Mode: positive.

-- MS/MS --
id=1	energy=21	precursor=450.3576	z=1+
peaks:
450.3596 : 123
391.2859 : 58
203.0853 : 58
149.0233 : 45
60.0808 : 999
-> Composition C27H48NO4+; not identified further. RT = 5.2 min.
Annotated peaks: m/z 60.0808 C3H10N+ | m/z 149.0233 C8H5O3+ | m/z 450.3596 C27H48NO4+ precursor

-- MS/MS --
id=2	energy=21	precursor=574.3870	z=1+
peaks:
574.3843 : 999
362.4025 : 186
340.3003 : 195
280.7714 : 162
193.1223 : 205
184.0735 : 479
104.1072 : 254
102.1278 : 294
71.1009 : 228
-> lysophosphatidylcholine; LPC 22:3; C30H56NO7P; [M+H]+. RT = 5.2 min.
Annotated peaks: m/z 102.1278 C6H16N+ | m/z 104.1072 C5H14NO+ | m/z 184.0735 C5H15NO4P+ | m/z 193.1223 C12H17O2+ | m/z 574.3843 C30H57NO7P+ precursor

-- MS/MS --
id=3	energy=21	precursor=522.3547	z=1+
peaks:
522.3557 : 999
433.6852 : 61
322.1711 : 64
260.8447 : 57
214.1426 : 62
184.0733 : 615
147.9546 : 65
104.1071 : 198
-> Level 3: LPC 18:1 | C26H52NO7P | [M+H]+. RT = 5.2 min.
Annotated peaks: m/z 104.1071 C5H14NO+ | m/z 147.9546 C3HO5P+• | m/z 184.0733 C5H15NO4P+ | m/z 522.3557 C26H53NO7P+ precursor

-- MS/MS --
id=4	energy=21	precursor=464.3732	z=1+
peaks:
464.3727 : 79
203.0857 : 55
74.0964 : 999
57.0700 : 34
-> Ion formula probably C28H50NO4+. RT = 5.2 min.
Annotated peaks: m/z 74.0964 C4H12N+ | m/z 464.3727 C28H50NO4+ precursor

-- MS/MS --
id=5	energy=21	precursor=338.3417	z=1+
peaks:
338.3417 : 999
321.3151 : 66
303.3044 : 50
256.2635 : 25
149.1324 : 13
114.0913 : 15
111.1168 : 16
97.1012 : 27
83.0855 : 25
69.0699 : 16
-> Composition C22H44NO+; not identified further. Likely class: Fatty Acyls. RT = 5.2 min.
Annotated peaks: m/z 69.0699 C5H9+ | m/z 83.0855 C6H11+ | m/z 97.1012 C7H13+ | m/z 111.1168 C8H15+ | m/z 114.0913 C6H12NO+ | m/z 149.1324 C11H17+ | m/z 256.2635 C16H34NO+ | m/z 303.3044 C22H39+ | m/z 321.3151 C22H41O+ | m/z 338.3417 C22H44NO+ precursor

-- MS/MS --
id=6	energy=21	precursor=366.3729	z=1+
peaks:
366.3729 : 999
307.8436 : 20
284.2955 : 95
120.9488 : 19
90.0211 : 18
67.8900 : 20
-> Composition C24H48NO+; not identified further. RT = 5.3 min.
Annotated peaks: m/z 284.2955 C18H38NO+ | m/z 366.3729 C24H48NO+ precursor
Candidates for C24H47NO [M+H]+, with the chance of each: N-cyclohexyloctadecanamide, CCCCCCCCCCCCCCCCCC(=O)NC1CCCCC1, p=14% | not listed, p=86%

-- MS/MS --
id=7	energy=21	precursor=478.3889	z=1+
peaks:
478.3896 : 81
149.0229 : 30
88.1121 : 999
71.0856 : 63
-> Ion formula probably C29H52NO4+. RT = 5.3 min.
Annotated peaks: m/z 71.0856 C5H11+ | m/z 88.1121 C5H14N+ | m/z 478.3896 C29H52NO4+ precursor

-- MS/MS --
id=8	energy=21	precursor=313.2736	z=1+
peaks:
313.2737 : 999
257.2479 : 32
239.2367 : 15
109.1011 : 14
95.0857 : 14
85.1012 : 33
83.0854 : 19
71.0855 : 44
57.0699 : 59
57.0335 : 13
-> Composition C19H37O3+; not identified further. Likely class: Glycerolipids. RT = 5.3 min.
Annotated peaks: m/z 57.0335 C3H5O+ | m/z 57.0699 C4H9+ | m/z 71.0855 C5H11+ | m/z 83.0854 C6H11+ | m/z 85.1012 C6H13+ | m/z 95.0857 C7H11+ | m/z 109.1011 C8H13+ | m/z 239.2367 C16H31O+ | m/z 257.2479 C16H33O2+ | m/z 313.2737 C19H37O3+ precursor

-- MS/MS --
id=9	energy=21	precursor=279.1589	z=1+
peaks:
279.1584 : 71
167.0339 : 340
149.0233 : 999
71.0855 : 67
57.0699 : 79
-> Composition C16H23O4+; not identified further. Likely class: Benzene and substituted derivatives. RT = 5.3 min.
Annotated peaks: m/z 57.0699 C4H9+ | m/z 71.0855 C5H11+ | m/z 149.0233 C8H5O3+ | m/z 167.0339 C8H7O4+ | m/z 279.1584 C16H23O4+ precursor

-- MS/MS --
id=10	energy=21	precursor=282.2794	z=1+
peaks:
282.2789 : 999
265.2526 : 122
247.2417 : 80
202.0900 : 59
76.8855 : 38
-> Composition C18H36NO+; not identified further. Likely class: Fatty Acyls. RT = 5.3 min.
Annotated peaks: m/z 247.2417 C18H31+ | m/z 265.2526 C18H33O+ | m/z 282.2789 C18H36NO+ precursor

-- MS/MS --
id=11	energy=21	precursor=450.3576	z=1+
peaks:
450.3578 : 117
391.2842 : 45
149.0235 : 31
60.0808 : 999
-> Composition C27H48NO4+; not identified further. RT = 5.3 min.
Annotated peaks: m/z 60.0808 C3H10N+ | m/z 391.2842 C24H39O4+ | m/z 450.3578 C27H48NO4+ precursor

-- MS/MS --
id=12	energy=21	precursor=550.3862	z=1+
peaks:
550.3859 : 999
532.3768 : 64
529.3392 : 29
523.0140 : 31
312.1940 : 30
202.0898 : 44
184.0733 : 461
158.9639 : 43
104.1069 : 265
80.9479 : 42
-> [M+H]+ of LPC 20:1, C28H56NO7P (rule-based lipid annotation). The chain is known only by its carbons and double bonds. RT = 5.3 min.
Annotated peaks: m/z 104.1069 C5H14NO+ | m/z 184.0733 C5H15NO4P+ | m/z 312.1940 C13H31NO5P+ | m/z 532.3768 C28H55NO6P+ | m/z 550.3859 C28H57NO7P+ precursor

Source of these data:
Organism or sample type: Homo sapiens; human cytomegalovirus
MS platform: Thermo Orbitrap Exploris 240
Study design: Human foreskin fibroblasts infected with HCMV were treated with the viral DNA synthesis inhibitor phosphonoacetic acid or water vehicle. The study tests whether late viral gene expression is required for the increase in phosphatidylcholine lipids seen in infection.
Method: positive mode, reversed phase C18
Dose: 100 ug/mL
Treatment: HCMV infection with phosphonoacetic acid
Material: cultured primary fibroblast cells
Strain: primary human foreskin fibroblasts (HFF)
Time: 72 hours post infection
Data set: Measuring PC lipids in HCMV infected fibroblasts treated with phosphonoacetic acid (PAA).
